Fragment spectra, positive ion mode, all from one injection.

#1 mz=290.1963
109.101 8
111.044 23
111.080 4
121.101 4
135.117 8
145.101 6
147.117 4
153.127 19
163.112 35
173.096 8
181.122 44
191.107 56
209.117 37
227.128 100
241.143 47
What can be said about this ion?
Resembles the [M+NH4]+ spectrum of 4-Oxododecanedioic acid (O=C(O)CCCCCCCC(=O)CCC(=O)O, m/z 262.1649); the precursor differs by +C2H4. 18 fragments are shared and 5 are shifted. That gives C14H24O5 ([M+NH4]+). The link is tentative. Retention 9.2 min.
Peaks:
- m/z 227.128 C12H19O4+ loss of C2H9NO
- m/z 209.117 C12H17O3+ loss of C2H11NO2
- m/z 191.107 C12H15O2+ loss of C2H13NO3
- m/z 181.122 C11H17O2+ loss of C3H11NO3
- m/z 173.096 C12H13O+ loss of C2H15NO4
- m/z 163.112 C11H15O+ loss of C3H13NO4
- m/z 153.127 C10H17O+ loss of C4H11NO4
- m/z 147.117 C11H15+ loss of C3H13NO5
- m/z 145.101 C11H13+ loss of C3H15NO5
- m/z 135.117 C10H15+ loss of C4H13NO5
- m/z 121.101 C9H13+ loss of C5H15NO5
- m/z 111.080 C7H11O+ loss of C7H17NO4
- m/z 111.044 C6H7O2+ loss of C8H21NO3
- m/z 109.101 C8H13+ loss of C6H15NO5

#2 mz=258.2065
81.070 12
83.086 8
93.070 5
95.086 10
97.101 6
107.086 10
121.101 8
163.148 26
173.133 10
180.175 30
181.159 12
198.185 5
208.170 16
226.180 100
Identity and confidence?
Composition C14H28NO3+; not identified further. Likely class: Fatty Acyls. Estimated probability 1.00. Retention 9.2 min.
Peaks:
- m/z 226.180 C13H24NO2+ loss of CH4O
- m/z 208.170 C13H22NO+ loss of CH6O2
- m/z 198.185 C12H24NO+ loss of C2H4O2
- m/z 181.159 C12H21O+ loss of C2H7NO2
- m/z 180.175 C12H22N+ loss of C2H6O3
- m/z 173.133 C13H17+ loss of CH11NO3
- m/z 163.148 C12H19+ loss of C2H9NO3
- m/z 121.101 C9H13+ loss of C5H15NO3
- m/z 107.086 C8H11+ loss of C6H17NO3
- m/z 97.101 C7H13+ loss of C7H15NO3
- m/z 95.086 C7H11+ loss of C7H17NO3
- m/z 93.070 C7H9+ loss of C7H19NO3
- m/z 83.086 C6H11+ loss of C8H17NO3
- m/z 81.070 C6H9+ loss of C8H19NO3

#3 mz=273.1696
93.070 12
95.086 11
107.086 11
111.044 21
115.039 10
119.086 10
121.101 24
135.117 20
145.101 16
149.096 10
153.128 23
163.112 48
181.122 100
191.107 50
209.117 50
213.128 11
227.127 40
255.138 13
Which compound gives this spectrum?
Ion C14H25O5+, likely [M+H]+ of C14H24O5; structure open. Estimated probability 0.98. Retention 9.3 min.
Peaks:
- m/z 227.127 C12H19O4+ loss of C2H6O
- m/z 209.117 C12H17O3+ loss of C2H8O2
- m/z 191.107 C12H15O2+ loss of C2H10O3
- m/z 181.122 C11H17O2+ loss of C3H8O3
- m/z 163.112 C11H15O+ loss of C3H10O4
- m/z 153.128 C10H17O+ loss of C4H8O4
- m/z 149.096 C10H13O+ loss of C4H12O4
- m/z 145.101 C11H13+ loss of C3H12O5
- m/z 135.117 C10H15+ loss of C4H10O5
- m/z 121.101 C9H13+ loss of C5H12O5
- m/z 119.086 C9H11+ loss of C5H14O5
- m/z 115.039 C5H7O3+ loss of C9H18O2
- m/z 111.044 C6H7O2+ loss of C8H18O3
- m/z 107.086 C8H11+ loss of C6H14O5
- m/z 95.086 C7H11+ loss of C7H14O5
- m/z 93.070 C7H9+ loss of C7H16O5

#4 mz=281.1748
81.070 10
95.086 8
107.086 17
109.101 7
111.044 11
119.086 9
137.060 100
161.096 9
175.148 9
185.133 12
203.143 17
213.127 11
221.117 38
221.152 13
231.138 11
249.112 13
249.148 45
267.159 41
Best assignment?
Ion C16H25O4+, likely [M+H]+ of C16H24O4; structure open. Estimated probability 0.84. Retention 9.4 min.
Peaks:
- m/z 267.159 C15H23O4+ loss of CH2
- m/z 249.148 C15H21O3+ loss of CH4O
- m/z 231.138 C15H19O2+ loss of CH6O2
- m/z 221.117 C13H17O3+ loss of C3H8O
- m/z 213.127 C15H17O+ loss of CH8O3
- m/z 203.143 C14H19O+ loss of C2H6O3
- m/z 185.133 C14H17+ loss of C2H8O4
- m/z 175.148 C13H19+ loss of C3H6O4
- m/z 161.096 C11H13O+ loss of C5H12O3
- m/z 137.060 C8H9O2+ loss of C8H16O2
- m/z 119.086 C9H11+ loss of C7H14O4
- m/z 111.044 C6H7O2+ loss of C10H18O2
- m/z 109.101 C8H13+ loss of C8H12O4
- m/z 107.086 C8H11+ loss of C8H14O4
- m/z 95.086 C7H11+ loss of C9H14O4
- m/z 81.070 C6H9+

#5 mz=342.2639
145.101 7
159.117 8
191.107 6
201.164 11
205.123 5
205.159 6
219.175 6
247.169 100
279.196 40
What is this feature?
Ion C19H36NO4+, likely [M+NH4]+ of C19H32O4; structure open. Estimated probability 0.91. Retention 9.3 min.
Peaks:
- m/z 279.196 C17H27O3+ loss of C2H9NO
- m/z 247.169 C16H23O2+ loss of C3H13NO2
- m/z 159.117 C12H15+ loss of C7H21NO4
- m/z 145.101 C11H13+ loss of C8H23NO4

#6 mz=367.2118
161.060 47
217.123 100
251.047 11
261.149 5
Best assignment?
Tentative composition C20H31O6+. Estimated probability 0.75. Retention 9.2 min.
Peaks:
- m/z 261.149 C16H21O3+ loss of C4H10O3
- m/z 217.123 C14H17O2+ loss of C6H14O4
- m/z 161.060 C10H9O2+

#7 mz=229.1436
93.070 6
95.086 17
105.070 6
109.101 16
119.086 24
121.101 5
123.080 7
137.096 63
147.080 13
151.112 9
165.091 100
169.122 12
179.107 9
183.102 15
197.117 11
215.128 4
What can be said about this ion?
Ion C12H21O4+, likely [M+H]+ of C12H20O4; structure open. Likely class: Fatty Acyls. Estimated probability 0.97. Retention 9.4 min.
Peaks:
- m/z 215.128 C11H19O4+ loss of CH2
- m/z 197.117 C11H17O3+ loss of CH4O
- m/z 183.102 C10H15O3+ loss of C2H6O
- m/z 179.107 C11H15O2+ loss of CH6O2
- m/z 169.122 C10H17O2+ loss of C2H4O2
- m/z 165.091 C10H13O2+ loss of C2H8O2
- m/z 151.112 C10H15O+ loss of C2H6O3
- m/z 147.080 C10H11O+ loss of C2H10O3
- m/z 137.096 C9H13O+ loss of C3H8O3
- m/z 123.080 C8H11O+ loss of C4H10O3
- m/z 121.101 C9H13+ loss of C3H8O4
- m/z 119.086 C9H11+ loss of C3H10O4
- m/z 109.101 C8H13+ loss of C4H8O4
- m/z 105.070 C8H9+ loss of C4H12O4
- m/z 95.086 C7H11+ loss of C5H10O4
- m/z 93.070 C7H9+ loss of C5H12O4

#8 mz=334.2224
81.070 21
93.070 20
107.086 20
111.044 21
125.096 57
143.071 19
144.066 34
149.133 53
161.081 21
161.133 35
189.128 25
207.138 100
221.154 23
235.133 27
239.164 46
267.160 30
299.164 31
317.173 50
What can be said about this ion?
Composition C16H32NO6+; not identified further. Estimated probability 0.99. Retention 9.3 min.
Peaks:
- m/z 267.160 C15H23O4+ loss of CH9NO2
- m/z 239.164 C14H23O3+ loss of C2H9NO3
- m/z 235.133 C14H19O3+ loss of C2H13NO3
- m/z 221.154 C14H21O2+ loss of C2H11NO4
- m/z 207.138 C13H19O2+ loss of C3H13NO4
- m/z 189.128 C13H17O+ loss of C3H15NO5
- m/z 161.133 C12H17+ loss of C4H15NO6
- m/z 161.081 C7H13O4+ loss of C9H19NO2
- m/z 149.133 C11H17+ loss of C5H15NO6
- m/z 143.071 C7H11O3+ loss of C9H21NO3
- m/z 125.096 C8H13O+
- m/z 111.044 C6H7O2+
- m/z 107.086 C8H11+
- m/z 93.070 C7H9+
- m/z 81.070 C6H9+

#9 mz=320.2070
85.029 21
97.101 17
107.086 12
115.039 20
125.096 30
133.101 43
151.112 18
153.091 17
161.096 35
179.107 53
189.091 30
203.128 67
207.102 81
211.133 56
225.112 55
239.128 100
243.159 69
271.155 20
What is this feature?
Ion C15H30NO6+, likely [M+NH4]+ of C15H26O6; structure open. Estimated probability 0.99. Retention 9.1 min.
Peaks:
- m/z 271.155 C14H23O5+ loss of CH7NO
- m/z 243.159 C13H23O4+ loss of C2H7NO2
- m/z 239.128 C13H19O4+ loss of C2H11NO2
- m/z 225.112 C12H17O4+ loss of C3H13NO2
- m/z 211.133 C12H19O3+ loss of C3H11NO3
- m/z 207.102 C12H15O3+ loss of C3H15NO3
- m/z 203.128 C10H19O4+ loss of C5H11NO2
- m/z 189.091 C12H13O2+ loss of C3H17NO4
- m/z 161.096 C11H13O+ loss of C4H17NO5
- m/z 153.091 C9H13O2+ loss of C6H17NO4
- m/z 151.112 C10H15O+ loss of C5H15NO5
- m/z 133.101 C10H13+ loss of C5H17NO6
- m/z 125.096 C8H13O+ loss of C7H17NO5
- m/z 115.039 C5H7O3+
- m/z 107.086 C8H11+
- m/z 97.101 C7H13+
- m/z 85.029 C4H5O2+

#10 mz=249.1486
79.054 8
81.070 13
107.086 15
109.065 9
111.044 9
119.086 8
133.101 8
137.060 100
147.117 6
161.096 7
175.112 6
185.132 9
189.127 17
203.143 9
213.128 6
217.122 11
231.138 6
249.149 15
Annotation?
Composition C15H21O3+; not identified further. Estimated probability 1.00. Possibly an in-source product of scan 4. Retention 9.3 min.
Peaks:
- m/z 249.149 precursor
- m/z 231.138 C15H19O2+ loss of H2O
- m/z 217.122 C14H17O2+ loss of CH4O
- m/z 213.128 C15H17O+ loss of 2 H2O
- m/z 203.143 C14H19O+ loss of CH2O2
- m/z 189.127 C13H17O+ loss of C2H4O2
- m/z 185.132 C14H17+ loss of CH2O2 + H2O
- m/z 175.112 C12H15O+ loss of C3H6O2
- m/z 161.096 C11H13O+ loss of C4H8O2
- m/z 147.117 C11H15+ loss of C4H6O3
- m/z 137.060 C8H9O2+ loss of C7H12O
- m/z 133.101 C10H13+ loss of C5H8O3
- m/z 119.086 C9H11+ loss of C6H10O3
- m/z 111.044 C6H7O2+ loss of C9H14O
- m/z 109.065 C7H9O+ loss of C8H12O2
- m/z 107.086 C8H11+ loss of C7H10O3
- m/z 81.070 C6H9+ loss of C9H12O3
- m/z 79.054 C6H7+ loss of C9H14O3

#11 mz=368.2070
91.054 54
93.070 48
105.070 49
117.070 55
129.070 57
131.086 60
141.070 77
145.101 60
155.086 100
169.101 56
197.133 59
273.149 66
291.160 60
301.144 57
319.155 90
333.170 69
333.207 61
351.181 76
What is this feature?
Ion C19H30NO6+, likely [M+NH4]+ of C19H26O6; structure open. Estimated probability 0.98. Retention 9.1 min.
Peaks:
- m/z 351.181 C19H27O6+ loss of NH3
- m/z 333.170 C19H25O5+ loss of H2O + NH3
- m/z 319.155 C18H23O5+ loss of CH7NO
- m/z 301.144 C18H21O4+ loss of CH9NO2
- m/z 291.160 C17H23O4+ loss of C2H7NO2
- m/z 273.149 C17H21O3+ loss of C2H9NO3
- m/z 197.133 C15H17+ loss of C4H13NO6
- m/z 169.101 C13H13+ loss of C6H17NO6
- m/z 155.086 C12H11+
- m/z 145.101 C11H13+
- m/z 141.070 C11H9+
- m/z 131.086 C10H11+
- m/z 129.070 C10H9+
- m/z 117.070 C9H9+
- m/z 105.070 C8H9+
- m/z 93.070 C7H9+
- m/z 91.054 C7H7+

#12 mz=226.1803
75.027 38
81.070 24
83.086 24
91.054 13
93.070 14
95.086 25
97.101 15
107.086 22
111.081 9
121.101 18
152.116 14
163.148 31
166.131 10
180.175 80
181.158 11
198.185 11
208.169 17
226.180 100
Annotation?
Composition C13H24NO2+; not identified further. Estimated probability 0.99. Retention 9.2 min.
Peaks:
- m/z 226.180 precursor
- m/z 208.169 C13H22NO+ loss of H2O
- m/z 198.185 C12H24NO+ loss of CO
- m/z 181.158 C12H21O+ loss of CH3NO
- m/z 180.175 C12H22N+ loss of CH2O2
- m/z 163.148 C12H19+ loss of CH5NO2
- m/z 121.101 C9H13+ loss of C4H11NO2
- m/z 111.081 C7H11O+ loss of C6H13NO
- m/z 107.086 C8H11+ loss of C5H13NO2
- m/z 97.101 C7H13+ loss of C6H11NO2
- m/z 95.086 C7H11+ loss of C6H13NO2
- m/z 93.070 C7H9+ loss of C6H15NO2
- m/z 91.054 C7H7+ loss of C6H17NO2
- m/z 83.086 C6H11+ loss of C7H13NO2
- m/z 81.070 C6H9+ loss of C7H15NO2

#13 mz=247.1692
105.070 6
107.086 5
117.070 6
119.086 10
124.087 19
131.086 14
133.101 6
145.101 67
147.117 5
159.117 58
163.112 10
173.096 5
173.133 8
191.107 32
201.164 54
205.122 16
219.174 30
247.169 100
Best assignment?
Composition C16H23O2+; not identified further. Estimated probability 1.00. Retention 9.3 min.
Peaks:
- m/z 247.169 precursor
- m/z 219.174 C15H23O+ loss of CO
- m/z 205.122 C13H17O2+ loss of C3H6
- m/z 201.164 C15H21+ loss of CH2O2
- m/z 191.107 C12H15O2+ loss of C4H8
- m/z 173.133 C13H17+ loss of C3H6O2
- m/z 173.096 C12H13O+ loss of C4H10O
- m/z 163.112 C11H15O+ loss of C5H8O
- m/z 159.117 C12H15+ loss of C4H8O2
- m/z 147.117 C11H15+ loss of C5H8O2
- m/z 145.101 C11H13+ loss of C5H10O2
- m/z 133.101 C10H13+ loss of C6H10O2
- m/z 131.086 C10H11+ loss of C6H12O2
- m/z 119.086 C9H11+ loss of C7H12O2
- m/z 117.070 C9H9+ loss of C7H14O2
- m/z 107.086 C8H11+ loss of C8H12O2
- m/z 105.070 C8H9+ loss of C8H14O2

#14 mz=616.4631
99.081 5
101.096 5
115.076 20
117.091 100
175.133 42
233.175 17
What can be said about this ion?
PPG (10), CC(O)COC(C)COC(C)COC(C)COC(C)COC(C)COC(C)COC(C)COC(C)COC(C)CO or a close isomer (C30H62O11, [M+NH4]+). Likely class: Organooxygen compounds. Estimated probability 0.94. Retention 9.3 min.
Ranked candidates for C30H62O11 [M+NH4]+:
- PPG (10), CC(O)COC(C)COC(C)COC(C)COC(C)COC(C)COC(C)COC(C)COC(C)COC(C)CO, p=0.47
- CC(O)COC(C)COC(C)COC(C)COC(C)COCC(C)OCC(C)OCC(C)OCC(C)OCC(C)O, p=0.10
- not listed, p=0.43
Peaks:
- m/z 233.175 C12H25O4+
- m/z 175.133 C9H19O3+
- m/z 117.091 C6H13O2+
- m/z 115.076 C6H11O2+
- m/z 101.096 C6H13O+
- m/z 99.081 C6H11O+

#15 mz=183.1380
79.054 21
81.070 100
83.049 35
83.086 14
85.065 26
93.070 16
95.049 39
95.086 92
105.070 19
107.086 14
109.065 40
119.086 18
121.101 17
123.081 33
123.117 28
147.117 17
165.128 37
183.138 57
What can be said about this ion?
Composition C11H19O2+; not identified further. Estimated probability 1.00. Retention 9.1 min.
Peaks:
- m/z 183.138 precursor
- m/z 165.128 C11H17O+ loss of H2O
- m/z 147.117 C11H15+ loss of 2 H2O
- m/z 123.117 C9H15+ loss of C2H4O2
- m/z 123.081 C8H11O+ loss of C3H8O
- m/z 121.101 C9H13+ loss of C2H6O2
- m/z 119.086 C9H11+ loss of C2H8O2
- m/z 109.065 C7H9O+ loss of C4H10O
- m/z 107.086 C8H11+ loss of C3H8O2
- m/z 105.070 C8H9+ loss of C3H10O2
- m/z 95.086 C7H11+ loss of C4H8O2
- m/z 95.049 C6H7O+ loss of C5H12O
- m/z 93.070 C7H9+ loss of C4H10O2
- m/z 85.065 C5H9O+ loss of C6H10O
- m/z 83.086 C6H11+ loss of C5H8O2
- m/z 83.049 C5H7O+ loss of C6H12O
- m/z 81.070 C6H9+ loss of C5H10O2
- m/z 79.054 C6H7+ loss of C5H12O2

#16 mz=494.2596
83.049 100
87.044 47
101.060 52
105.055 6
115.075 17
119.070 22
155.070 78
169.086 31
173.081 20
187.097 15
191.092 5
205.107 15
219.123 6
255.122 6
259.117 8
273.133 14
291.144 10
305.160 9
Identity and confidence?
Ion C22H40NO11+, likely [M+NH4]+ of C22H36O11; structure open. Likely class: Carboxylic acids and derivatives. Estimated probability 0.99. Retention 9.3 min.
Peaks:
- m/z 305.160 C14H25O7+ loss of C8H15NO4
- m/z 291.144 C13H23O7+
- m/z 273.133 C13H21O6+
- m/z 259.117 C12H19O6+
- m/z 219.123 C10H19O5+
- m/z 205.107 C9H17O5+
- m/z 191.092 C8H15O5+
- m/z 187.097 C9H15O4+
- m/z 173.081 C8H13O4+
- m/z 169.086 C9H13O3+
- m/z 155.070 C8H11O3+
- m/z 119.070 C5H11O3+
- m/z 115.075 C6H11O2+
- m/z 105.055 C4H9O3+
- m/z 101.060 C5H9O2+
- m/z 87.044 C4H7O2+
- m/z 83.049 C5H7O+

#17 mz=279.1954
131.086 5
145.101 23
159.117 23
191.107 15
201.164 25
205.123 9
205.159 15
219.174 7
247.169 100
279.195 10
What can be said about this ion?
Composition C17H27O3+; not identified further. Estimated probability 1.00. Retention 9.3 min.
Peaks:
- m/z 279.195 precursor
- m/z 247.169 C16H23O2+ loss of CH4O
- m/z 219.174 C15H23O+ loss of C2H4O2
- m/z 205.159 C14H21O+ loss of C3H6O2
- m/z 205.123 C13H17O2+ loss of C4H10O
- m/z 201.164 C15H21+ loss of C2H6O3
- m/z 191.107 C12H15O2+ loss of C5H12O
- m/z 159.117 C12H15+ loss of C5H12O3
- m/z 145.101 C11H13+ loss of C6H14O3
- m/z 131.086 C10H11+ loss of C7H16O3

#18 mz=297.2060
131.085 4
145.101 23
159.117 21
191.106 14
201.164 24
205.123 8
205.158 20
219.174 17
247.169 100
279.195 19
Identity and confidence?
Ion C17H29O4+, likely [M+H]+ of C17H28O4; structure open. Estimated probability 0.94. Retention 9.3 min.
Peaks:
- m/z 279.195 C17H27O3+ loss of H2O
- m/z 247.169 C16H23O2+ loss of CH6O2
- m/z 219.174 C15H23O+ loss of C2H6O3
- m/z 205.158 C14H21O+ loss of C3H8O3
- m/z 201.164 C15H21+ loss of C2H8O4
- m/z 159.117 C12H15+ loss of C5H14O4
- m/z 145.101 C11H13+ loss of C6H16O4
- m/z 131.085 C10H11+ loss of C7H18O4

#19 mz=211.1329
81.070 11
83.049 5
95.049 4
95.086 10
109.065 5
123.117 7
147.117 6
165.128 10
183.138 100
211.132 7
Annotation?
Composition C12H19O3+; not identified further. Estimated probability 1.00. Retention 9.1 min.
Peaks:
- m/z 211.132 precursor
- m/z 183.138 C11H19O2+ loss of CO
- m/z 165.128 C11H17O+ loss of CH2O2
- m/z 147.117 C11H15+ loss of CH2O2 + H2O
- m/z 123.117 C9H15+ loss of C3H4O3
- m/z 109.065 C7H9O+ loss of C5H10O2
- m/z 95.086 C7H11+ loss of C5H8O3
- m/z 95.049 C6H7O+ loss of C6H12O2
- m/z 83.049 C5H7O+ loss of C7H12O2
- m/z 81.070 C6H9+ loss of C6H10O3

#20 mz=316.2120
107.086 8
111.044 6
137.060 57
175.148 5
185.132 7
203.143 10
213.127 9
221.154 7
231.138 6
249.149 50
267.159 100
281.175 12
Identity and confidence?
Ion C16H30NO5+, likely [M+NH4]+ of C16H26O5; structure open. Estimated probability 0.99. Retention 9.3 min.
Ranked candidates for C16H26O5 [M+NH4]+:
- 9-(2-methoxy-3,4-dimethyl-5-oxofuran-2-yl)nonanoic acid, COC1(CCCCCCCCC(=O)O)OC(=O)C(C)=C1C (in silico), p=0.10
- not listed, p=0.90
Peaks:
- m/z 281.175 C16H25O4+ loss of H2O + NH3
- m/z 267.159 C15H23O4+ loss of CH7NO
- m/z 249.149 C15H21O3+ loss of CH9NO2
- m/z 231.138 C15H19O2+ loss of CH11NO3
- m/z 221.154 C14H21O2+ loss of C2H9NO3
- m/z 213.127 C15H17O+ loss of CH13NO4
- m/z 203.143 C14H19O+ loss of C2H11NO4
- m/z 185.132 C14H17+ loss of C2H13NO5
- m/z 175.148 C13H19+ loss of C3H11NO5
- m/z 137.060 C8H9O2+ loss of C8H21NO3
- m/z 111.044 C6H7O2+
- m/z 107.086 C8H11+

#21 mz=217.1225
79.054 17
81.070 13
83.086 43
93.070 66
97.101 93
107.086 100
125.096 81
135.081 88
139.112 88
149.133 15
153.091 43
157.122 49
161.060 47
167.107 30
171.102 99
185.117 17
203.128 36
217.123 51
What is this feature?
Composition C14H17O2+; not identified further. Estimated probability 0.99. Retention 9.2 min.
Peaks:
- m/z 217.123 precursor
- m/z 167.107 C10H15O2+ loss of C4H2
- m/z 161.060 C10H9O2+ loss of C4H8
- m/z 153.091 C9H13O2+ loss of C5H4
- m/z 135.081 C9H11O+ loss of C5H6O
- m/z 125.096 C8H13O+ loss of C6H4O
- m/z 107.086 C8H11+ loss of C6H6O2
- m/z 97.101 C7H13+ loss of C7H4O2
- m/z 93.070 C7H9+ loss of C7H8O2
- m/z 83.086 C6H11+ loss of C8H6O2
- m/z 81.070 C6H9+ loss of C8H8O2
- m/z 79.054 C6H7+ loss of C8H10O2

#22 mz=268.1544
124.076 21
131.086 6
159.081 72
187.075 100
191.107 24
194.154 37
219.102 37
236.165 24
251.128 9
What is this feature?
Composition C14H22NO4+; not identified further. Estimated probability 1.00. Retention 9.3 min.
Peaks:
- m/z 251.128 C14H19O4+ loss of NH3
- m/z 219.102 C13H15O3+ loss of CH7NO
- m/z 194.154 C12H20NO+ loss of C2H2O3
- m/z 191.107 C12H15O2+ loss of C2H7NO2
- m/z 187.075 C12H11O2+ loss of C2H11NO2
- m/z 159.081 C11H11O+ loss of C3H11NO3
- m/z 131.086 C10H11+ loss of C4H11NO4

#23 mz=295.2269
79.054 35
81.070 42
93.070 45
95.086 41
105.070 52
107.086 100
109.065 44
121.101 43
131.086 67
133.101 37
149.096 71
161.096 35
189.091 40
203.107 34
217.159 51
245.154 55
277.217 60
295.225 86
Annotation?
No annotation. Retention 9.2 min.

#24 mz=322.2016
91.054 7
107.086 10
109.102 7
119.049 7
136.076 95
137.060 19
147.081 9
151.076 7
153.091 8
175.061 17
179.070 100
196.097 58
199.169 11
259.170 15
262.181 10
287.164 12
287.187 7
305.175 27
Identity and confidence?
Composition C18H28NO4+; not identified further. Likely class: Carboxylic acids and derivatives. Estimated probability 1.00. Retention 9.2 min.
Peaks:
- m/z 305.175 C18H25O4+ loss of NH3
- m/z 287.164 C18H23O3+ loss of H2O + NH3
- m/z 262.181 C16H24NO2+ loss of C2H4O2
- m/z 259.170 C17H23O2+ loss of CH5NO2
- m/z 199.169 C12H23O2+ loss of C6H5NO2
- m/z 196.097 C10H14NO3+ loss of C8H14O
- m/z 179.070 C10H11O3+ loss of C8H17NO
- m/z 153.091 C9H13O2+ loss of C9H15NO2
- m/z 151.076 C9H11O2+ loss of C9H17NO2
- m/z 147.081 C10H11O+ loss of C8H17NO3
- m/z 137.060 C8H9O2+ loss of C10H19NO2
- m/z 136.076 C8H10NO+ loss of C10H18O3
- m/z 119.049 C8H7O+
- m/z 109.102 C8H13+
- m/z 107.086 C8H11+
- m/z 91.054 C7H7+

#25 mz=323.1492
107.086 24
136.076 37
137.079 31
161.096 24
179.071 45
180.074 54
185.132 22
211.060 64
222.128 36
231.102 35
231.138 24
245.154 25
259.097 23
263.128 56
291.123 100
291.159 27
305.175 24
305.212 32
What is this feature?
Composition C17H23O6+; not identified further. Estimated probability 1.00. Retention 9.2 min.
Peaks:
- m/z 291.123 C16H19O5+ loss of CH4O
- m/z 263.128 C15H19O4+ loss of C2H4O2
- m/z 259.097 C15H15O4+ loss of C2H8O2
- m/z 245.154 C16H21O2+ loss of CH2O4
- m/z 231.138 C15H19O2+ loss of C2H4O4
- m/z 231.102 C14H15O3+ loss of C3H8O3
- m/z 211.060 C10H11O5+ loss of C7H12O
- m/z 185.132 C14H17+ loss of C3H6O6
- m/z 179.071 C10H11O3+ loss of C7H12O3
- m/z 161.096 C11H13O+ loss of C6H10O5
- m/z 107.086 C8H11+

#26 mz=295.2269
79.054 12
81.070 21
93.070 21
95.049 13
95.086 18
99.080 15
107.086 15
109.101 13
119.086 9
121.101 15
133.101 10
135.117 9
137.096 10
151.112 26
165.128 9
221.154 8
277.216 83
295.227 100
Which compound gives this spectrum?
Composition C18H31O3+; not identified further. Estimated probability 1.00. Retention 9.1 min.
Peaks:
- m/z 295.227 precursor
- m/z 277.216 C18H29O2+ loss of H2O
- m/z 221.154 C14H21O2+ loss of C4H10O
- m/z 165.128 C11H17O+ loss of C7H14O2
- m/z 151.112 C10H15O+ loss of C8H16O2
- m/z 137.096 C9H13O+ loss of C9H18O2
- m/z 135.117 C10H15+ loss of C8H16O3
- m/z 133.101 C10H13+ loss of C8H18O3
- m/z 121.101 C9H13+ loss of C9H18O3
- m/z 119.086 C9H11+ loss of C9H20O3
- m/z 109.101 C8H13+ loss of C10H18O3
- m/z 107.086 C8H11+ loss of C10H20O3
- m/z 99.080 C6H11O+ loss of C12H20O2
- m/z 95.086 C7H11+
- m/z 95.049 C6H7O+
- m/z 93.070 C7H9+
- m/z 81.070 C6H9+
- m/z 79.054 C6H7+

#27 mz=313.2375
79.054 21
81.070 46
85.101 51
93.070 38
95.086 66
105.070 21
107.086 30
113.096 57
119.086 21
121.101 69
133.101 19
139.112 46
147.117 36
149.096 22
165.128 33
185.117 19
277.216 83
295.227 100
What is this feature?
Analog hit: FA 18:2;O3 | [M+H-H2O]+ | delta +2.0157 | +H2. 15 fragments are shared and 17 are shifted. That gives C18H33O4+. The scaffold is a hypothesis. Retention 9.2 min.
Peaks:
- m/z 295.227 C18H31O3+ loss of H2O
- m/z 277.216 C18H29O2+ loss of 2 H2O
- m/z 165.128 C11H17O+ loss of C7H16O3
- m/z 149.096 C10H13O+ loss of C8H20O3
- m/z 147.117 C11H15+ loss of C7H18O4
- m/z 139.112 C9H15O+ loss of C9H18O3
- m/z 133.101 C10H13+ loss of C8H20O4
- m/z 121.101 C9H13+ loss of C9H20O4
- m/z 119.086 C9H11+ loss of C9H22O4
- m/z 113.096 C7H13O+
- m/z 107.086 C8H11+
- m/z 105.070 C8H9+
- m/z 95.086 C7H11+
- m/z 93.070 C7H9+
- m/z 85.101 C6H13+
- m/z 81.070 C6H9+
- m/z 79.054 C6H7+

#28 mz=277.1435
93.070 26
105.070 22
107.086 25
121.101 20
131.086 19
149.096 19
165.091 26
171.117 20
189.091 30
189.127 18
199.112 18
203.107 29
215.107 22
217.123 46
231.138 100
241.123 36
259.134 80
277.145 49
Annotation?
Composition C16H21O4+; not identified further. Estimated probability 1.00. Retention 9.2 min.
Peaks:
- m/z 277.145 precursor
- m/z 241.123 C16H17O2+ loss of 2 H2O
- m/z 231.138 C15H19O2+ loss of CH2O2
- m/z 217.123 C14H17O2+ loss of C2H4O2
- m/z 215.107 C14H15O2+ loss of C2H6O2
- m/z 203.107 C13H15O2+ loss of C3H6O2
- m/z 199.112 C14H15O+ loss of C2H6O3
- m/z 189.127 C13H17O+ loss of C3H4O3
- m/z 189.091 C12H13O2+ loss of C4H8O2
- m/z 171.117 C13H15+ loss of C3H6O4
- m/z 165.091 C10H13O2+ loss of C6H8O2
- m/z 149.096 C10H13O+ loss of C6H8O3
- m/z 131.086 C10H11+ loss of C6H10O4
- m/z 121.101 C9H13+ loss of C7H8O4
- m/z 107.086 C8H11+ loss of C8H10O4
- m/z 105.070 C8H9+ loss of C8H12O4
- m/z 93.070 C7H9+ loss of C9H12O4

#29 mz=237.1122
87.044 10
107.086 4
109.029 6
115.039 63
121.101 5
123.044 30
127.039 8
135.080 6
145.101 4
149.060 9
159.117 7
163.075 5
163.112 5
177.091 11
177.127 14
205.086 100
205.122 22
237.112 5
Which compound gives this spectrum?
Ion C13H17O4+, likely [M+H]+ of C13H16O4; structure open. Estimated probability 0.99. Retention 9.3 min.
Peaks:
- m/z 237.112 precursor
- m/z 205.086 C12H13O3+ loss of CH4O
- m/z 177.091 C11H13O2+ loss of C2H4O2
- m/z 163.112 C11H15O+ loss of C2H2O3
- m/z 163.075 C10H11O2+ loss of C3H6O2
- m/z 159.117 C12H15+ loss of CH2O4
- m/z 149.060 C9H9O2+ loss of C4H8O2
- m/z 145.101 C11H13+ loss of C2H4O4
- m/z 135.080 C9H11O+ loss of C4H6O3
- m/z 127.039 C6H7O3+ loss of C7H10O
- m/z 123.044 C7H7O2+ loss of C6H10O2
- m/z 121.101 C9H13+ loss of C4H4O4
- m/z 115.039 C5H7O3+ loss of C8H10O
- m/z 109.029 C6H5O2+ loss of C7H12O2
- m/z 107.086 C8H11+ loss of C5H6O4
- m/z 87.044 C4H7O2+ loss of C9H10O2

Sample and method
Source given for the study: environmental samples
Instrument: Q Exactive
Study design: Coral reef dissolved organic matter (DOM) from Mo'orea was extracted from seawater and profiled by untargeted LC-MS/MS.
This injection: material: seawater DOM (PPL extract); setting: coral reef, Mo'orea; method: Q Exactive LC-MS/MS, PPL extract
Project: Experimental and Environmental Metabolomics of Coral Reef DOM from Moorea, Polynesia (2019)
